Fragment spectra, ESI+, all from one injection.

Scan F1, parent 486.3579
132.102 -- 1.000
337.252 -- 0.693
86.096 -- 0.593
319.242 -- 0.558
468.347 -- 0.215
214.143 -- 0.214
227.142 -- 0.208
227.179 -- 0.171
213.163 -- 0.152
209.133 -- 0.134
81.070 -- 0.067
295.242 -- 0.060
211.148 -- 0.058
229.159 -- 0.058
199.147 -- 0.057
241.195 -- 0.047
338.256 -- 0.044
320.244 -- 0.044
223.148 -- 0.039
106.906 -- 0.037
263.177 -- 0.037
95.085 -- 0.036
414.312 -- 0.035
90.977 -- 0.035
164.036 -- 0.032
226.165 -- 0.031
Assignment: Composition C30H48NO4+; not identified further. Class: Steroids and steroid derivatives. RT = 5.9 min.
Peak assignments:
- 468.347 C30H46NO3+ loss of H2O
- 337.252 C24H33O+
- 295.242 C22H31+
- 241.195 C18H25+
- 229.159 C16H21O+
- 227.179 C17H23+
- 227.142 C16H19O+
- 214.143 C11H20NO3+
- 213.163 C16H21+
- 211.148 C16H19+
- 209.133 C16H17+
- 199.147 C15H19+
- 132.102 C6H14NO2+
- 86.096 C5H12N+
- 81.070 C6H9+

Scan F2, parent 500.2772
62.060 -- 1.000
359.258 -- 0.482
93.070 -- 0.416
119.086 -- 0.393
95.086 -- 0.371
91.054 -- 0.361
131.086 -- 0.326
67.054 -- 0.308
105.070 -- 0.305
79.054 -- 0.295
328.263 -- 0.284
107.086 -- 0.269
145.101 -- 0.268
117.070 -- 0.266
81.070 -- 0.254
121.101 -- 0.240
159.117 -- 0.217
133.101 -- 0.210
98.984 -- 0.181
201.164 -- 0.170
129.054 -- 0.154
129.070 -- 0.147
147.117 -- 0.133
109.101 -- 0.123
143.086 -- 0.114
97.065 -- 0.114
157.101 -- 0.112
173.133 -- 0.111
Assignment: Level 3: LPE 20:5 | C25H42NO7P | [M+H]+. RT = 6.3 min.
Peak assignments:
- 359.258 C23H35O3+
- 328.263 C22H34NO+
- 201.164 C15H21+
- 173.133 C13H17+
- 159.117 C12H15+
- 157.101 C12H13+
- 147.117 C11H15+
- 145.101 C11H13+
- 143.086 C11H11+
- 133.101 C10H13+
- 131.086 C10H11+
- 129.070 C10H9+
- 129.054 C6H9O3+
- 121.101 C9H13+
- 119.086 C9H11+
- 117.070 C9H9+
- 109.101 C8H13+
- 107.086 C8H11+
- 105.070 C8H9+
- 98.984 H4O4P+
- 97.065 C6H9O+
- 95.086 C7H11+
- 93.070 C7H9+
- 91.054 C7H7+
- 81.070 C6H9+
- 79.054 C6H7+
- 67.054 C5H7+
- 62.060 C2H8NO+

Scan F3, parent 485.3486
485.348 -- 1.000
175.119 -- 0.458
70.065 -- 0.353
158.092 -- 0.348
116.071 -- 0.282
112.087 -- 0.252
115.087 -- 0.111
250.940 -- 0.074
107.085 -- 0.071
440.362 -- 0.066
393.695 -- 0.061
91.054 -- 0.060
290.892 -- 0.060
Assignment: Likely formula C28H44N4O3 ([M+H]+, ion C28H45N4O3+). Class: Carboxylic acids and derivatives. RT = 6.1 min.
Peak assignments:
- 485.348 C28H45N4O3+ precursor
- 175.119 C6H15N4O2+
- 158.092 C6H12N3O2+
- 116.071 C5H10NO2+
- 115.087 C5H11N2O+
- 112.087 C5H10N3+
- 107.085 C8H11+
- 91.054 C7H7+
- 70.065 C4H8N+

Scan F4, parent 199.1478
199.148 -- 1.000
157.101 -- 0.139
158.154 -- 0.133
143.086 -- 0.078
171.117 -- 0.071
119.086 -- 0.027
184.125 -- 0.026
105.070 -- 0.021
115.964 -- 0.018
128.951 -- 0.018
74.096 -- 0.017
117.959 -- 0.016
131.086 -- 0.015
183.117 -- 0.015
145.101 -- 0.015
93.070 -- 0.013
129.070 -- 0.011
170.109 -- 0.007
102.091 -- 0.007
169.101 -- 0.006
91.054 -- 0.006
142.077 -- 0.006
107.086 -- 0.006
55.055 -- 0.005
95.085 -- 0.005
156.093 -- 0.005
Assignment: Composition C15H19+; not identified further. RT = 5.7 min.
Peak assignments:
- 199.148 C15H19+ precursor
- 184.125 C14H16+•
- 183.117 C14H15+ loss of CH4
- 171.117 C13H15+ loss of C2H4
- 169.101 C13H13+ loss of C2H6
- 157.101 C12H13+ loss of C3H6
- 145.101 C11H13+ loss of C4H6
- 143.086 C11H11+ loss of C4H8
- 131.086 C10H11+ loss of C5H8
- 129.070 C10H9+ loss of C5H10
- 119.086 C9H11+ loss of C6H8
- 107.086 C8H11+ loss of C7H8
- 105.070 C8H9+ loss of C7H10
- 93.070 C7H9+
- 91.054 C7H7+

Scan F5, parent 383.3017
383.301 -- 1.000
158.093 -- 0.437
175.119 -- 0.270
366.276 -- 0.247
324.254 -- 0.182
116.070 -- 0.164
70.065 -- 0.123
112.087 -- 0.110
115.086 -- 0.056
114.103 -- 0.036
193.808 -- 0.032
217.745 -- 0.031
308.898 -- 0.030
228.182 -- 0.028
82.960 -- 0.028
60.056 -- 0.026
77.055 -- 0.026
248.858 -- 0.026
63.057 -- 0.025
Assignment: Likely formula C20H38N4O3 ([M+H]+, ion C20H39N4O3+). Class: Carboxylic acids and derivatives. RT = 5.4 min.
Peak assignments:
- 383.301 C20H39N4O3+ precursor
- 324.254 C19H34NO3+ loss of CH5N3
- 175.119 C6H15N4O2+
- 158.093 C6H12N3O2+
- 116.070 C5H10NO2+
- 115.086 C5H11N2O+
- 114.103 C5H12N3+
- 112.087 C5H10N3+
- 70.065 C4H8N+

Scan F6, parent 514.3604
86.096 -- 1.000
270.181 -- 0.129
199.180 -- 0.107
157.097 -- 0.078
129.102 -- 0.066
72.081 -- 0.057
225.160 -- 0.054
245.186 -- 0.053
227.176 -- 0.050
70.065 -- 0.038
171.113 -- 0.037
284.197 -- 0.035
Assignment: Likely formula C25H47N5O6 ([M+H]+, ion C25H48N5O6+). RT = 3.9 min.
Peak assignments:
- 270.181 C13H24N3O3+
- 245.186 C12H25N2O3+
- 227.176 C12H23N2O2+
- 225.160 C12H21N2O2+
- 199.180 C11H23N2O+
- 157.097 C7H13N2O2+
- 129.102 C6H13N2O+
- 86.096 C5H12N+
- 72.081 C4H10N+

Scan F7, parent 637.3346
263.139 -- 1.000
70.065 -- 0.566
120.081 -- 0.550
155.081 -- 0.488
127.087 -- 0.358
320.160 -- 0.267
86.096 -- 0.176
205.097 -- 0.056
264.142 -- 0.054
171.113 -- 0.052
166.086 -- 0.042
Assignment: Composition C33H45N6O7+; not identified further. Class: Polypeptides. RT = 4.0 min.
Peak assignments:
- 320.160 C16H22N3O4+
- 263.139 C14H19N2O3+
- 205.097 C11H13N2O2+
- 171.113 C8H15N2O2+
- 166.086 C9H12NO2+
- 155.081 C7H11N2O2+
- 127.087 C6H11N2O+
- 120.081 C8H10N+
- 86.096 C5H12N+
- 70.065 C4H8N+

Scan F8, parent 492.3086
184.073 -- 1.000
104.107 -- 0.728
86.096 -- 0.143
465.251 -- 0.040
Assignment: [M+H]+ of LPC 16:2, C24H46NO7P (rule-based lipid annotation). RT = 6.0 min.
Peak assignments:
- 184.073 C5H15NO4P+
- 104.107 C5H14NO+
- 86.096 C5H12N+

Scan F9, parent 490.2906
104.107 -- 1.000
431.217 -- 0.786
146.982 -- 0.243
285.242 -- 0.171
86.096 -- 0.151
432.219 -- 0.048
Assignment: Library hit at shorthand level: LPC 14:0 | C22H46NO7P | [M+Na]+. (lysophosphatidylcholine). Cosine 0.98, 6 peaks. RT = 6.2 min.
Peak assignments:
- 431.217 C19H37NaO7P+ loss of C3H9N
- 285.242 C17H33O3+
- 146.982 C2H5NaO4P+
- 104.107 C5H14NO+
- 86.096 C5H12N+

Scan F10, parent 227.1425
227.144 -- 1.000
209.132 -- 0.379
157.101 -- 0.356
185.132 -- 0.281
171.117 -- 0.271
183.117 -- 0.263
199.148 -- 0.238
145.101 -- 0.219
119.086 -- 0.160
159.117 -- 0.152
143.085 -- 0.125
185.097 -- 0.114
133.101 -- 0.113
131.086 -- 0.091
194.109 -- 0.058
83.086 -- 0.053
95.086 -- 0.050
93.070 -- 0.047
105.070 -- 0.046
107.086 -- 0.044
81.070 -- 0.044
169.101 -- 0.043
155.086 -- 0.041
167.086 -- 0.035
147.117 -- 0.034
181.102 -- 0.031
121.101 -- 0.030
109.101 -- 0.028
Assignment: Composition C16H19O+; not identified further. RT = 5.7 min.
Peak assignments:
- 227.144 C16H19O+ precursor
- 209.132 C16H17+ loss of H2O
- 199.148 C15H19+ loss of CO
- 194.109 C15H14+•
- 185.132 C14H17+ loss of C2H2O
- 185.097 C13H13O+ loss of C3H6
- 183.117 C14H15+ loss of C2H4O
- 181.102 C14H13+ loss of C2H6O
- 171.117 C13H15+ loss of C3H4O
- 169.101 C13H13+ loss of C3H6O
- 167.086 C13H11+ loss of C3H8O
- 159.117 C12H15+ loss of C4H4O
- 157.101 C12H13+ loss of C4H6O
- 155.086 C12H11+ loss of C4H8O
- 147.117 C11H15+ loss of C5H4O
- 145.101 C11H13+ loss of C5H6O
- 143.085 C11H11+ loss of C5H8O
- 133.101 C10H13+ loss of C6H6O
- 131.086 C10H11+ loss of C6H8O
- 121.101 C9H13+
- 119.086 C9H11+
- 109.101 C8H13+
- 107.086 C8H11+
- 105.070 C8H9+
- 95.086 C7H11+
- 93.070 C7H9+
- 83.086 C6H11+
- 81.070 C6H9+

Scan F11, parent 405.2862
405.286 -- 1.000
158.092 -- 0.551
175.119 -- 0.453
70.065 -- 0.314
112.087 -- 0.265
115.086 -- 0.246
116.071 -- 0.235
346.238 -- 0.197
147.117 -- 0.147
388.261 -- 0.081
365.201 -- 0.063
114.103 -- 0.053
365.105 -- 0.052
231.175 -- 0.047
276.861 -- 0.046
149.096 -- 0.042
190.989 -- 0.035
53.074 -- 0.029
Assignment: Likely formula C22H36N4O3 ([M+H]+, ion C22H37N4O3+). Class: Carboxylic acids and derivatives. RT = 5.2 min.
Peak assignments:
- 405.286 C22H37N4O3+ precursor
- 388.261 C22H34N3O3+ loss of NH3
- 346.238 C21H32NO3+ loss of CH5N3
- 231.175 C16H23O+
- 175.119 C6H15N4O2+
- 158.092 C6H12N3O2+
- 149.096 C10H13O+
- 147.117 C11H15+
- 116.071 C5H10NO2+
- 115.086 C5H11N2O+
- 114.103 C5H12N3+
- 112.087 C5H10N3+
- 70.065 C4H8N+

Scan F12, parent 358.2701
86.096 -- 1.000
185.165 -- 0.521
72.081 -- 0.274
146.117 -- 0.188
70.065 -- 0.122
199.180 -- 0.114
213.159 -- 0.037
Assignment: Likely formula C18H35N3O4 ([M+H]+, ion C18H36N3O4+). Class: Polypeptides. RT = 4.0 min.
Peak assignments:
- 199.180 C11H23N2O+
- 185.165 C10H21N2O+
- 146.117 C7H16NO2+
- 86.096 C5H12N+
- 72.081 C4H10N+
- 70.065 C4H8N+

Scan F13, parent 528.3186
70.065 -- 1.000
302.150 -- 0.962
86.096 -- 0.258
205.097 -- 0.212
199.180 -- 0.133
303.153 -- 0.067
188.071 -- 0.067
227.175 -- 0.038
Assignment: Likely formula C28H41N5O5 ([M+H]+, ion C28H42N5O5+). RT = 3.8 min.
Peak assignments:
- 302.150 C16H20N3O3+
- 205.097 C11H13N2O2+
- 199.180 C11H23N2O+
- 188.071 C11H10NO2+
- 86.096 C5H12N+
- 70.065 C4H8N+
Structure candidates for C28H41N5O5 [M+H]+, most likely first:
- CCC(C)C(NC(=O)C(N)CC(C)C)C(=O)N1CCCC1C(=O)NC(Cc1c[nH]c2ccccc12)C(=O)O (in silico) 0.07
- CCC(C)C(N)C(=O)NC(C(=O)N1CCCC1C(=O)NC(Cc1c[nH]c2ccccc12)C(=O)O)C(C)CC (in silico) 0.04
- other 0.89

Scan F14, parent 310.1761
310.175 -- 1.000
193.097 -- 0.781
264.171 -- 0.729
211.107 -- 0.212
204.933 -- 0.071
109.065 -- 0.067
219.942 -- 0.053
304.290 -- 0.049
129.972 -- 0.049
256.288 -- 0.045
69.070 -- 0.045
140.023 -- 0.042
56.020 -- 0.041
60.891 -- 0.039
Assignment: Likely formula C15H23N3O4 ([M+H]+, ion C15H24N3O4+). RT = 5.1 min.
Peak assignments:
- 310.175 C15H24N3O4+ precursor
- 264.171 C14H22N3O2+ loss of CH2O2
- 211.107 C10H15N2O3+ loss of C5H9NO
- 193.097 C10H13N2O2+
- 109.065 C7H9O+
- 69.070 C5H9+

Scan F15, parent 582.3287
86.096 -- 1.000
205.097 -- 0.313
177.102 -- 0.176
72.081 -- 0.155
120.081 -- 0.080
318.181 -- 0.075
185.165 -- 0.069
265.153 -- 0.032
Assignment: Likely formula C31H43N5O6 ([M+H]+, ion C31H44N5O6+). RT = 4.1 min.
Peak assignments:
- 318.181 C17H24N3O3+
- 205.097 C11H13N2O2+
- 185.165 C10H21N2O+
- 177.102 C10H13N2O+
- 120.081 C8H10N+
- 86.096 C5H12N+
- 72.081 C4H10N+
Structure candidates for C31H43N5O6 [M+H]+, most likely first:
- CCC(C)C(NC(=O)C(Cc1ccccc1)NC(=O)CN)C(=O)NC(C(=O)NC(Cc1ccccc1)C(=O)O)C(C)C (in silico) 0.20
- other 0.80

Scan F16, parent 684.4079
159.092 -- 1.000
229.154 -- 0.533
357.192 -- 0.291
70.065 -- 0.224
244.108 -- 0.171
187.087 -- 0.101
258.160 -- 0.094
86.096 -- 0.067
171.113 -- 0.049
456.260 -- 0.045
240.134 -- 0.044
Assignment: Likely formula C35H53N7O7 ([M+H]+, ion C35H54N7O7+). Class: Polypeptides. RT = 4.1 min.
Peak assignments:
- 456.260 C24H34N5O4+
- 258.160 C15H20N3O+
- 244.108 C13H14N3O2+
- 240.134 C11H18N3O3+
- 229.154 C11H21N2O3+
- 187.087 C11H11N2O+
- 171.113 C8H15N2O2+
- 159.092 C10H11N2+
- 86.096 C5H12N+
- 70.065 C4H8N+

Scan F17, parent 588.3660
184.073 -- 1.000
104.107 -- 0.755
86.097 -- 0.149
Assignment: [M+H]+ of PC 22:3, C30H54NO8P. RT = 6.0 min.
Peak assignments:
- 184.073 C5H15NO4P+
- 104.107 C5H14NO+
- 86.097 C5H12N+

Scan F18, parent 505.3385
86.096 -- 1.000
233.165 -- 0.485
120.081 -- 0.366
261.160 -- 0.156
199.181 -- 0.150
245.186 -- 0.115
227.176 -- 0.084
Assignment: Composition C27H45N4O5+; not identified further. Class: Polypeptides. RT = 4.1 min.
Peak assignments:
- 261.160 C15H21N2O2+
- 245.186 C12H25N2O3+
- 233.165 C14H21N2O+
- 227.176 C12H23N2O2+
- 199.181 C11H23N2O+
- 120.081 C8H10N+
- 86.096 C5H12N+

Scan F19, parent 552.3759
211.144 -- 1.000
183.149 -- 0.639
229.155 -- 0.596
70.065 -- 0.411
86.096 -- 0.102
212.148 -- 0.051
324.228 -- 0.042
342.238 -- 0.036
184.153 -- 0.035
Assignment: Likely formula C28H49N5O6 ([M+H]+, ion C28H50N5O6+). RT = 3.9 min.
Peak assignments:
- 324.228 C17H30N3O3+
- 229.155 C11H21N2O3+
- 211.144 C11H19N2O2+
- 183.149 C10H19N2O+
- 86.096 C5H12N+
- 70.065 C4H8N+
Structure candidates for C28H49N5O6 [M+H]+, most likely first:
- CC(C)CC(N)C(=O)N1CCCC1C(=O)NC(CC(C)C)C(=O)N1CCCC1C(=O)NC(CC(C)C)C(=O)O 0.33
- CCC(C)C(N)C(=O)N1CCCC1C(=O)NC(C(=O)N1CCCC1C(=O)NC(C(=O)O)C(C)CC)C(C)CC (in silico) 0.10
- other 0.57

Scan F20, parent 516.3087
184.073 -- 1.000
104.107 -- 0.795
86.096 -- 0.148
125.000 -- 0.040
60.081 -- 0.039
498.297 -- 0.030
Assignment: LPC 18:4, C26H46NO7P, [M+H]+; lysophosphatidylcholine by its class-specific fragments. RT = 6.0 min.
Peak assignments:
- 184.073 C5H15NO4P+
- 125.000 C2H6O4P+
- 104.107 C5H14NO+
- 86.096 C5H12N+

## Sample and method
Species named by the depositors: Mammalia
Acquired on: Q Exactive
Extract: 50% methanol
Method: LC-MS/MS, Q Exactive, DDA
Material: in vitro digested food
Dataset: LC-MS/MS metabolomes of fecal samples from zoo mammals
